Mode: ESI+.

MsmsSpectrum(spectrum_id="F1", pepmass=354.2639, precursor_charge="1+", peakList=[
    (79.0545,4),
    (81.0700,14,"C6H9+"),
    (85.0649,3),
    (93.0699,7,"C7H9+"),
    (95.0855,12,"C7H11+"),
    (99.0805,3),
    (105.0335,7,"C7H5O+"),
    (107.0856,8,"C8H11+"),
    (109.1012,12,"C8H13+"),
    (119.0856,4),
    (121.1012,5,"C9H13+"),
    (127.0754,3),
    (133.1012,3),
    (135.1167,4),
    (147.1169,4,"C11H15+"),
    (149.0598,22,"C9H9O2+"),
    (163.0754,9,"C10H11O2+"),
    (168.1383,16,"C10H18NO+"),
    (171.1015,5,"C9H15O3+"),
    (173.1324,6,"C13H17+"),
    (175.0753,3),
    (182.1540,100,"C11H20NO+"),
    (186.1489,10,"C10H20NO2+"),
    (196.1698,4),
    (200.1645,58,"C11H22NO2+"),
    (301.2155,4,"C20H29O2+ (2 H2O + NH3 lost)"),
    (319.2271,4),
    (336.2534,14,"C20H34NO3+ (H2O lost)")
])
Ion formula C20H36NO4+; adduct and structure open. (p = 1.00). Elutes at 9.7 min.

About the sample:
Source given for the study: environmental samples
Mass spectrometer: Q Exactive
Preparation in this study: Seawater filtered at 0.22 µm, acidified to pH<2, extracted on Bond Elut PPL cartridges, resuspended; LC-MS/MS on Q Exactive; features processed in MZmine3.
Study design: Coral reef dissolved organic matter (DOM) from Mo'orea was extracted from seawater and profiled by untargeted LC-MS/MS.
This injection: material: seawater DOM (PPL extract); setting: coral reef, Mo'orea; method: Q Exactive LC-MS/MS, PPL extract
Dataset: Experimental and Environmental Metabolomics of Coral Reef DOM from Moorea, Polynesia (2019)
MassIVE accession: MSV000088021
